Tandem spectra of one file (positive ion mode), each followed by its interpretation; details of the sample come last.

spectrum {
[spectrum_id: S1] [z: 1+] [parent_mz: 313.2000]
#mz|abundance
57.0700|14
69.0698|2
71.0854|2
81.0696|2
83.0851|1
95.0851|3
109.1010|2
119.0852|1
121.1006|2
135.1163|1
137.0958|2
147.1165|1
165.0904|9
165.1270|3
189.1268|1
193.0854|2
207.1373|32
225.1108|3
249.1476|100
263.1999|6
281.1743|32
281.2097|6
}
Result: Tentative composition C17H29O5+. Confidence 0.87. tR 10.7 min.
Assigned peaks: m/z 57.0700 C4H9+ | m/z 165.0904 C10H13O2+ | m/z 207.1373 C13H19O2+ | m/z 249.1476 C15H21O3+ | m/z 281.1743 C16H25O4+

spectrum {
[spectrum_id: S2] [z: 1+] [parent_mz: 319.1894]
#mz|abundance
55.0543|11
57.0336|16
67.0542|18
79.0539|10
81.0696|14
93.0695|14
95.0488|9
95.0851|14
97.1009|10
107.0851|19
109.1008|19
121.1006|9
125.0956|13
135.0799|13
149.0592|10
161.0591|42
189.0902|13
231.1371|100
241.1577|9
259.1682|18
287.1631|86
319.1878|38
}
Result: Composition C19H27O4+; not identified further. Confidence 1.00. tR 10.7 min.
Assigned peaks: m/z 55.0543 C4H7+ | m/z 57.0336 C3H5O+ | m/z 67.0542 C5H7+ | m/z 79.0539 C6H7+ | m/z 81.0696 C6H9+ | m/z 93.0695 C7H9+ | m/z 95.0488 C6H7O+ | m/z 95.0851 C7H11+ | m/z 97.1009 C7H13+ | m/z 107.0851 C8H11+ | m/z 109.1008 C8H13+ | m/z 121.1006 C9H13+ | m/z 125.0956 C8H13O+ | m/z 135.0799 C9H11O+ | m/z 149.0592 C9H9O2+ | m/z 161.0591 C10H9O2+ | m/z 189.0902 C12H13O2+ | m/z 231.1371 C15H19O2+ | m/z 241.1577 C17H21O+ | m/z 259.1682 C17H23O2+ | m/z 287.1631 C18H23O3+ | m/z 319.1878 precursor

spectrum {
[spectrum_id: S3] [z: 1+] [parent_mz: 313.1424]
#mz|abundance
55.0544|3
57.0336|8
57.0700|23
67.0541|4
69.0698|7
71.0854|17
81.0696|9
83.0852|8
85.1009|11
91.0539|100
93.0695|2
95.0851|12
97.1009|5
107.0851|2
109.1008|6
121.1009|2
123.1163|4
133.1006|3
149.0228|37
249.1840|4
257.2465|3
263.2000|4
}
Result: Composition C19H21O4+; not identified further. Class: Benzene and substituted derivatives. Confidence 1.00. tR 10.8 min.
Assigned peaks: m/z 57.0336 C3H5O+ | m/z 57.0700 C4H9+ | m/z 67.0541 C5H7+ | m/z 69.0698 C5H9+ | m/z 71.0854 C5H11+ | m/z 81.0696 C6H9+ | m/z 83.0852 C6H11+ | m/z 85.1009 C6H13+ | m/z 91.0539 C7H7+ | m/z 95.0851 C7H11+ | m/z 97.1009 C7H13+ | m/z 109.1008 C8H13+ | m/z 149.0228 C8H5O3+

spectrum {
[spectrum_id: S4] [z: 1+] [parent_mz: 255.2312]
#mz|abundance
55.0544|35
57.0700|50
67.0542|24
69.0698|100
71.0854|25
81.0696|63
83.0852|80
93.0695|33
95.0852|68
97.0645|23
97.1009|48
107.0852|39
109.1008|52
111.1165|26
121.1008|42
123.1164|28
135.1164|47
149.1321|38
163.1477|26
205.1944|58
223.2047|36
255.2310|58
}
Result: Composition C16H31O2+; not identified further. Confidence 1.00. tR 11.0 min.
Assigned peaks: m/z 55.0544 C4H7+ | m/z 57.0700 C4H9+ | m/z 67.0542 C5H7+ | m/z 69.0698 C5H9+ | m/z 71.0854 C5H11+ | m/z 81.0696 C6H9+ | m/z 83.0852 C6H11+ | m/z 93.0695 C7H9+ | m/z 95.0852 C7H11+ | m/z 97.0645 C6H9O+ | m/z 97.1009 C7H13+ | m/z 107.0852 C8H11+ | m/z 109.1008 C8H13+ | m/z 111.1165 C8H15+ | m/z 121.1008 C9H13+ | m/z 123.1164 C9H15+ | m/z 135.1164 C10H15+ | m/z 205.1944 C15H25+ | m/z 223.2047 C15H27O+ | m/z 255.2310 precursor

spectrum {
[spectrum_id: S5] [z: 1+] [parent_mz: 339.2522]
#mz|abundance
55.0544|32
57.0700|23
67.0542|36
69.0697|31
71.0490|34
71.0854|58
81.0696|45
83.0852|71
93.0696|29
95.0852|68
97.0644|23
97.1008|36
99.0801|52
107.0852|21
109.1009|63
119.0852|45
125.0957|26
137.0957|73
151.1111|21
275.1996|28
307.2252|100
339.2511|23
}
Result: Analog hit: FA 18:1;O methyl ester | [M+H-H2O]+ | delta +43.9898 | +CO2. Ion formula C20H35O4+. Treat the relationship as a lead only. tR 11.0 min.
Assigned peaks: m/z 55.0544 C4H7+ | m/z 57.0700 C4H9+ | m/z 67.0542 C5H7+ | m/z 69.0697 C5H9+ | m/z 71.0854 C5H11+ | m/z 81.0696 C6H9+ | m/z 83.0852 C6H11+ | m/z 93.0696 C7H9+ | m/z 95.0852 C7H11+ | m/z 97.0644 C6H9O+ | m/z 97.1008 C7H13+ | m/z 107.0852 C8H11+ | m/z 109.1009 C8H13+ | m/z 119.0852 C9H11+ | m/z 125.0957 C8H13O+ | m/z 137.0957 C9H13O+ | m/z 151.1111 C10H15O+ | m/z 307.2252 C19H31O3+ | m/z 339.2511 precursor

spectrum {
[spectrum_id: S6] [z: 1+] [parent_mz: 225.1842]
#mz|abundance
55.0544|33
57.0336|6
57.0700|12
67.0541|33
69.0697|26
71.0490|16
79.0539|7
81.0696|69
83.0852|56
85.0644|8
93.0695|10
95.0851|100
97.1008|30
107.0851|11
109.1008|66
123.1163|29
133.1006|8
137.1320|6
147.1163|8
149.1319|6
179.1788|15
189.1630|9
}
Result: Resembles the [M+H-2H2O]+ spectrum of 9,10-Dihydroxystearic acid (CCCCCCCCC(O)C(O)CCCCCCCC(=O)O, m/z 281.2475); the precursor differs by -C4H8. That gives C14H25O2+. The formula is firmer than the structure. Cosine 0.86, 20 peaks. tR 10.9 min.
Assigned peaks: m/z 55.0544 C4H7+ | m/z 57.0700 C4H9+ | m/z 67.0541 C5H7+ | m/z 69.0697 C5H9+ | m/z 81.0696 C6H9+ | m/z 83.0852 C6H11+ | m/z 93.0695 C7H9+ | m/z 95.0851 C7H11+ | m/z 97.1008 C7H13+ | m/z 107.0851 C8H11+ | m/z 109.1008 C8H13+ | m/z 123.1163 C9H15+ | m/z 147.1163 C11H15+ | m/z 189.1630 C14H21+

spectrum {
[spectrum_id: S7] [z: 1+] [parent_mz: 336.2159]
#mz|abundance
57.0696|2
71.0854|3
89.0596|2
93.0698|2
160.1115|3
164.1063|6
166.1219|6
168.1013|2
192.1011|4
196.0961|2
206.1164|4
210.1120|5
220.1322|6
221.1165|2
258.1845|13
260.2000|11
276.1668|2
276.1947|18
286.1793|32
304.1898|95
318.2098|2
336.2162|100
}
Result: Composition C19H30NO4+; not identified further. Confidence 1.00. tR 10.7 min.
Assigned peaks: m/z 164.1063 C10H14NO+ | m/z 166.1219 C10H16NO+ | m/z 192.1011 C11H14NO2+ | m/z 206.1164 C12H16NO2+ | m/z 210.1120 C11H16NO3+ | m/z 220.1322 C13H18NO2+ | m/z 258.1845 C17H24NO+ | m/z 260.2000 C17H26NO+ | m/z 276.1947 C17H26NO2+ | m/z 286.1793 C18H24NO2+ | m/z 304.1898 C18H26NO3+ | m/z 336.2162 precursor

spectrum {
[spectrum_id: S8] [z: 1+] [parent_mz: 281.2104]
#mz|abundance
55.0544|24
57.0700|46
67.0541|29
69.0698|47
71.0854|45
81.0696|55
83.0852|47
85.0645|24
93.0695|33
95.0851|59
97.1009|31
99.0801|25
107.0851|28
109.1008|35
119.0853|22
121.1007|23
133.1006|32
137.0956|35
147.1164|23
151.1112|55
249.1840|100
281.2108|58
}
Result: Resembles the [M+H]+ spectrum of FA 18:3;O (m/z 295.2268); the precursor differs by -CH2. Ion C17H29O3+, neutral C17H28O3. The link is tentative. tR 10.9 min.
Assigned peaks: m/z 55.0544 C4H7+ | m/z 57.0700 C4H9+ | m/z 67.0541 C5H7+ | m/z 69.0698 C5H9+ | m/z 71.0854 C5H11+ | m/z 81.0696 C6H9+ | m/z 83.0852 C6H11+ | m/z 85.0645 C5H9O+ | m/z 93.0695 C7H9+ | m/z 95.0851 C7H11+ | m/z 97.1009 C7H13+ | m/z 99.0801 C6H11O+ | m/z 107.0851 C8H11+ | m/z 109.1008 C8H13+ | m/z 119.0853 C9H11+ | m/z 121.1007 C9H13+ | m/z 133.1006 C10H13+ | m/z 137.0956 C9H13O+ | m/z 147.1164 C11H15+ | m/z 151.1112 C10H15O+ | m/z 281.2108 precursor

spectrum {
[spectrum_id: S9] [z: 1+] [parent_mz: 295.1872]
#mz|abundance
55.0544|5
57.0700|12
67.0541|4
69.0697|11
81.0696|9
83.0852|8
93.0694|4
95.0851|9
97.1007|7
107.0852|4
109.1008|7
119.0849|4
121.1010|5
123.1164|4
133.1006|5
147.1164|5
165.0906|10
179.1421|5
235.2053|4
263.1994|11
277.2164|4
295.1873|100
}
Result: Composition C15H28NaO4+; not identified further. This ion alone may not settle the call. Confidence 0.98. tR 11.1 min.
Assigned peaks: m/z 55.0544 C4H7+ | m/z 57.0700 C4H9+ | m/z 67.0541 C5H7+ | m/z 69.0697 C5H9+ | m/z 81.0696 C6H9+ | m/z 83.0852 C6H11+ | m/z 93.0694 C7H9+ | m/z 95.0851 C7H11+ | m/z 97.1007 C7H13+ | m/z 107.0852 C8H11+ | m/z 109.1008 C8H13+ | m/z 119.0849 C9H11+ | m/z 121.1010 C9H13+ | m/z 123.1164 C9H15+ | m/z 133.1006 C10H13+ | m/z 147.1164 C11H15+ | m/z 179.1421 C12H19O+ | m/z 295.1873 precursor

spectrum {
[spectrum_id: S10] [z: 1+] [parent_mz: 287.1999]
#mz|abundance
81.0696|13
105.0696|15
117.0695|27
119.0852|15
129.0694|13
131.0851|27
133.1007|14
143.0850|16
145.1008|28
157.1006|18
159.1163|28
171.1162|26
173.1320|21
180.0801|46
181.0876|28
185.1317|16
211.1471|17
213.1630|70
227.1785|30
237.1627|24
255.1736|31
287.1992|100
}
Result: Composition C19H27O2+; not identified further. Confidence 1.00. tR 11.0 min.
Assigned peaks: m/z 81.0696 C6H9+ | m/z 105.0696 C8H9+ | m/z 117.0695 C9H9+ | m/z 119.0852 C9H11+ | m/z 129.0694 C10H9+ | m/z 131.0851 C10H11+ | m/z 133.1007 C10H13+ | m/z 143.0850 C11H11+ | m/z 145.1008 C11H13+ | m/z 157.1006 C12H13+ | m/z 159.1163 C12H15+ | m/z 171.1162 C13H15+ | m/z 173.1320 C13H17+ | m/z 185.1317 C14H17+ | m/z 211.1471 C16H19+ | m/z 213.1630 C16H21+ | m/z 227.1785 C17H23+ | m/z 237.1627 C18H21+ | m/z 255.1736 C18H23O+ | m/z 287.1992 precursor

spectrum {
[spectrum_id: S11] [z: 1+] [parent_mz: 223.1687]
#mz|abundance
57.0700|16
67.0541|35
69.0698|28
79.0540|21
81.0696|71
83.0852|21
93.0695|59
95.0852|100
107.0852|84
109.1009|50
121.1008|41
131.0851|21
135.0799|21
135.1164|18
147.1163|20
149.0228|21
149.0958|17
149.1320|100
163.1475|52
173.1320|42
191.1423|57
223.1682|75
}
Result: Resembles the [M+H-H2O]+ spectrum of Walleminone (C=C1CC(O)C(O)C(C)C(=O)CC2C1CC2(C)C, m/z 235.1693); the precursor differs by -C. That gives C14H23O2+. The scaffold is a hypothesis. tR 11.0 min.
Assigned peaks: m/z 57.0700 C4H9+ | m/z 67.0541 C5H7+ | m/z 69.0698 C5H9+ | m/z 79.0540 C6H7+ | m/z 81.0696 C6H9+ | m/z 83.0852 C6H11+ | m/z 93.0695 C7H9+ | m/z 95.0852 C7H11+ | m/z 107.0852 C8H11+ | m/z 109.1009 C8H13+ | m/z 121.1008 C9H13+ | m/z 135.0799 C9H11O+ | m/z 135.1164 C10H15+ | m/z 147.1163 C11H15+ | m/z 149.0958 C10H13O+ | m/z 149.1320 C11H17+ | m/z 163.1475 C12H19+ | m/z 173.1320 C13H17+ | m/z 191.1423 C13H19O+ | m/z 223.1682 precursor

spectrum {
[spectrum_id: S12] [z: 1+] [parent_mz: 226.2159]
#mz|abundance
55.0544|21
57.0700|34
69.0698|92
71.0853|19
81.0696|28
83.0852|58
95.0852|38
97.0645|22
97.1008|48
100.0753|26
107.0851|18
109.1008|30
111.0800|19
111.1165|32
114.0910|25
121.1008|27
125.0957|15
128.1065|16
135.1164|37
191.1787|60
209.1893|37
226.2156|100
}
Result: Level 3: related to FA 18:1 amide, with -C4H8 (-56.0626 Da). So [M+H]+ of C14H27NO. Likely change: C4H8 fewer (shorter chain). tR 10.8 min.
Assigned peaks: m/z 55.0544 C4H7+ | m/z 57.0700 C4H9+ | m/z 69.0698 C5H9+ | m/z 71.0853 C5H11+ | m/z 81.0696 C6H9+ | m/z 83.0852 C6H11+ | m/z 95.0852 C7H11+ | m/z 97.0645 C6H9O+ | m/z 97.1008 C7H13+ | m/z 100.0753 C5H10NO+ | m/z 107.0851 C8H11+ | m/z 109.1008 C8H13+ | m/z 111.0800 C7H11O+ | m/z 111.1165 C8H15+ | m/z 114.0910 C6H12NO+ | m/z 121.1008 C9H13+ | m/z 125.0957 C8H13O+ | m/z 128.1065 C7H14NO+ | m/z 191.1787 C14H23+ | m/z 209.1893 C14H25O+ | m/z 226.2156 precursor

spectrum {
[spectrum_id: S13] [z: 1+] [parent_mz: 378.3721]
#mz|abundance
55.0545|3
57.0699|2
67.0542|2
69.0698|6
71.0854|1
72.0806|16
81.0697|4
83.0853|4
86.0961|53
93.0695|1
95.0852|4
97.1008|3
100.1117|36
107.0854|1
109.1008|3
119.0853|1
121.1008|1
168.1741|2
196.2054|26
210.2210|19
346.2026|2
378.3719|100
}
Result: Tentative composition C25H48NO+. Confidence 0.90. tR 10.7 min.
Assigned peaks: m/z 55.0545 C4H7+ | m/z 67.0542 C5H7+ | m/z 69.0698 C5H9+ | m/z 72.0806 C4H10N+ | m/z 81.0697 C6H9+ | m/z 83.0853 C6H11+ | m/z 86.0961 C5H12N+ | m/z 95.0852 C7H11+ | m/z 97.1008 C7H13+ | m/z 100.1117 C6H14N+ | m/z 109.1008 C8H13+ | m/z 196.2054 C13H26N+ | m/z 210.2210 C14H28N+ | m/z 378.3719 precursor

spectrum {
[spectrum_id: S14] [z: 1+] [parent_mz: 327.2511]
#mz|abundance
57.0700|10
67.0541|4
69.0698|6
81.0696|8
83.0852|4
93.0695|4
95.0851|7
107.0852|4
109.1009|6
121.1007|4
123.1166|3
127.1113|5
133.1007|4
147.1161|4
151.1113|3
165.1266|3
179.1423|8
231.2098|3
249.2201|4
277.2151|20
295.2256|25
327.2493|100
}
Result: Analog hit: FA 18:1;O methyl ester | [M+H-H2O]+ | delta +31.9898 | +O2. That gives C19H35O4+. The link is tentative. tR 11.1 min.
Assigned peaks: m/z 57.0700 C4H9+ | m/z 67.0541 C5H7+ | m/z 69.0698 C5H9+ | m/z 81.0696 C6H9+ | m/z 83.0852 C6H11+ | m/z 93.0695 C7H9+ | m/z 95.0851 C7H11+ | m/z 107.0852 C8H11+ | m/z 109.1009 C8H13+ | m/z 121.1007 C9H13+ | m/z 123.1166 C9H15+ | m/z 133.1007 C10H13+ | m/z 147.1161 C11H15+ | m/z 151.1113 C10H15O+ | m/z 165.1266 C11H17O+ | m/z 179.1423 C12H19O+ | m/z 277.2151 C18H29O2+ | m/z 295.2256 C18H31O3+ | m/z 327.2493 precursor

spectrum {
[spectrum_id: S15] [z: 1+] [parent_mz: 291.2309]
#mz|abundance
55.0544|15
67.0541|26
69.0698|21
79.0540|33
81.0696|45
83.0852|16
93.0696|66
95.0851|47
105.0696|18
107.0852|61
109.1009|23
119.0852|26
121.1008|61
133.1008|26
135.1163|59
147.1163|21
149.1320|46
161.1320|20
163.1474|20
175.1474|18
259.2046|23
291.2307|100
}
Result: Composition C19H31O2+; not identified further. Class: Fatty Acyls. Confidence 1.00. tR 10.8 min.
Assigned peaks: m/z 55.0544 C4H7+ | m/z 67.0541 C5H7+ | m/z 69.0698 C5H9+ | m/z 79.0540 C6H7+ | m/z 81.0696 C6H9+ | m/z 83.0852 C6H11+ | m/z 93.0696 C7H9+ | m/z 95.0851 C7H11+ | m/z 105.0696 C8H9+ | m/z 107.0852 C8H11+ | m/z 109.1009 C8H13+ | m/z 119.0852 C9H11+ | m/z 121.1008 C9H13+ | m/z 133.1008 C10H13+ | m/z 135.1163 C10H15+ | m/z 147.1163 C11H15+ | m/z 149.1320 C11H17+ | m/z 161.1320 C12H17+ | m/z 163.1474 C12H19+ | m/z 175.1474 C13H19+ | m/z 259.2046 C18H27O+ | m/z 291.2307 precursor

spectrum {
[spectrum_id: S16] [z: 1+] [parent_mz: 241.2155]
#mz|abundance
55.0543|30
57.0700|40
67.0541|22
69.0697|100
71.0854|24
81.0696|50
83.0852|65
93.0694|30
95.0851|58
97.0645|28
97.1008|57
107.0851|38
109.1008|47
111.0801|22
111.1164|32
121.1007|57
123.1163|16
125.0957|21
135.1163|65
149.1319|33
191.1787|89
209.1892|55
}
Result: Ion C15H29O2+, likely [M+H]+ of C15H28O2; structure open. Confidence 0.77. tR 10.7 min.
Assigned peaks: m/z 55.0543 C4H7+ | m/z 57.0700 C4H9+ | m/z 67.0541 C5H7+ | m/z 69.0697 C5H9+ | m/z 71.0854 C5H11+ | m/z 81.0696 C6H9+ | m/z 83.0852 C6H11+ | m/z 93.0694 C7H9+ | m/z 95.0851 C7H11+ | m/z 97.0645 C6H9O+ | m/z 97.1008 C7H13+ | m/z 107.0851 C8H11+ | m/z 109.1008 C8H13+ | m/z 111.0801 C7H11O+ | m/z 111.1164 C8H15+ | m/z 121.1007 C9H13+ | m/z 123.1163 C9H15+ | m/z 125.0957 C8H13O+ | m/z 191.1787 C14H23+ | m/z 209.1892 C14H25O+

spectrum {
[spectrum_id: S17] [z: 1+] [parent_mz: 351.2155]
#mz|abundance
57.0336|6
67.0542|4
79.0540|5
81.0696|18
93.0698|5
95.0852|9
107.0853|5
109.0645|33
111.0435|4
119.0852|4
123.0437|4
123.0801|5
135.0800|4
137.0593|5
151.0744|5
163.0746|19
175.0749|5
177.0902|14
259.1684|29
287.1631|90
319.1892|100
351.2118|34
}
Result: Composition C20H31O5+; not identified further. Confidence 1.00. tR 11.0 min.
Assigned peaks: m/z 57.0336 C3H5O+ | m/z 67.0542 C5H7+ | m/z 79.0540 C6H7+ | m/z 81.0696 C6H9+ | m/z 93.0698 C7H9+ | m/z 95.0852 C7H11+ | m/z 107.0853 C8H11+ | m/z 109.0645 C7H9O+ | m/z 123.0437 C7H7O2+ | m/z 123.0801 C8H11O+ | m/z 137.0593 C8H9O2+ | m/z 151.0744 C9H11O2+ | m/z 163.0746 C10H11O2+ | m/z 175.0749 C11H11O2+ | m/z 177.0902 C11H13O2+ | m/z 259.1684 C17H23O2+ | m/z 287.1631 C18H23O3+ | m/z 319.1892 C19H27O4+ | m/z 351.2118 precursor

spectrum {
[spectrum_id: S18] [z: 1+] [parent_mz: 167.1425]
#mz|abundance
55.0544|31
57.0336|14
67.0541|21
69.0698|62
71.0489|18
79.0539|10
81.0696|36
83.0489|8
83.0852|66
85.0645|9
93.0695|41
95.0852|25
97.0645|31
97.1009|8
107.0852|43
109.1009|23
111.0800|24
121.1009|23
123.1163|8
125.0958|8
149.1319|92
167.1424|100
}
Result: Level 3: related to the [M+H-2H2O]+ ion of 12-Hydroxy lauric acid, O=C(O)CCCCCCCCCCCO, with -CH2 (-14.0157 Da). That gives C11H19O+. tR 10.8 min.
Assigned peaks: m/z 55.0544 C4H7+ | m/z 57.0336 C3H5O+ | m/z 67.0541 C5H7+ | m/z 69.0698 C5H9+ | m/z 71.0489 C4H7O+ | m/z 79.0539 C6H7+ | m/z 81.0696 C6H9+ | m/z 83.0489 C5H7O+ | m/z 83.0852 C6H11+ | m/z 85.0645 C5H9O+ | m/z 93.0695 C7H9+ | m/z 95.0852 C7H11+ | m/z 97.0645 C6H9O+ | m/z 97.1009 C7H13+ | m/z 107.0852 C8H11+ | m/z 109.1009 C8H13+ | m/z 111.0800 C7H11O+ | m/z 121.1009 C9H13+ | m/z 123.1163 C9H15+ | m/z 125.0958 C8H13O+ | m/z 149.1319 C11H17+ | m/z 167.1424 precursor

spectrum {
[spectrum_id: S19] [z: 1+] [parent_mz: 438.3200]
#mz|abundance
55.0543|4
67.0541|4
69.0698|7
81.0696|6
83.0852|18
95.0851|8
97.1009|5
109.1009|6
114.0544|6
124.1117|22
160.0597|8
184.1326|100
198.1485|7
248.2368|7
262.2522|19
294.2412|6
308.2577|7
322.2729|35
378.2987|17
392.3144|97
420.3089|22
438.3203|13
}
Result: Ion C25H44NO5+, likely [M+H]+ of C25H43NO5; structure open. Confidence 0.83. tR 10.8 min.
Assigned peaks: m/z 55.0543 C4H7+ | m/z 69.0698 C5H9+ | m/z 81.0696 C6H9+ | m/z 83.0852 C6H11+ | m/z 95.0851 C7H11+ | m/z 97.1009 C7H13+ | m/z 109.1009 C8H13+ | m/z 114.0544 C5H8NO2+ | m/z 124.1117 C8H14N+ | m/z 160.0597 C6H10NO4+ | m/z 184.1326 C10H18NO2+ | m/z 198.1485 C11H20NO2+ | m/z 248.2368 C17H30N+ | m/z 262.2522 C18H32N+ | m/z 294.2412 C18H32NO2+ | m/z 308.2577 C19H34NO2+ | m/z 322.2729 C20H36NO2+ | m/z 378.2987 C23H40NO3+ | m/z 392.3144 C24H42NO3+ | m/z 420.3089 C25H42NO4+ | m/z 438.3203 precursor

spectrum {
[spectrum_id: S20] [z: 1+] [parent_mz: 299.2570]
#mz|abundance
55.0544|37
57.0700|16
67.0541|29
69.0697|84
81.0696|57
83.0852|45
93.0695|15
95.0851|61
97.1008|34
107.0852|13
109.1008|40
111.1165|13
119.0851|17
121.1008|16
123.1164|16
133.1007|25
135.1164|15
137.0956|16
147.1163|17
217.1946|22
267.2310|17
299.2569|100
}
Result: Composition C18H35O3+; not identified further. Confidence 1.00. tR 11.1 min.
Assigned peaks: m/z 55.0544 C4H7+ | m/z 57.0700 C4H9+ | m/z 67.0541 C5H7+ | m/z 69.0697 C5H9+ | m/z 81.0696 C6H9+ | m/z 83.0852 C6H11+ | m/z 93.0695 C7H9+ | m/z 95.0851 C7H11+ | m/z 97.1008 C7H13+ | m/z 107.0852 C8H11+ | m/z 109.1008 C8H13+ | m/z 111.1165 C8H15+ | m/z 119.0851 C9H11+ | m/z 121.1008 C9H13+ | m/z 123.1164 C9H15+ | m/z 133.1007 C10H13+ | m/z 135.1164 C10H15+ | m/z 137.0956 C9H13O+ | m/z 147.1163 C11H15+ | m/z 217.1946 C16H25+ | m/z 267.2310 C17H31O2+ | m/z 299.2569 precursor

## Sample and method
Source given for the study: environmental samples
Extract: PPL solid-phase extraction
Material: algae extract 45% in marine DOM
Method: laboratory 16
Title: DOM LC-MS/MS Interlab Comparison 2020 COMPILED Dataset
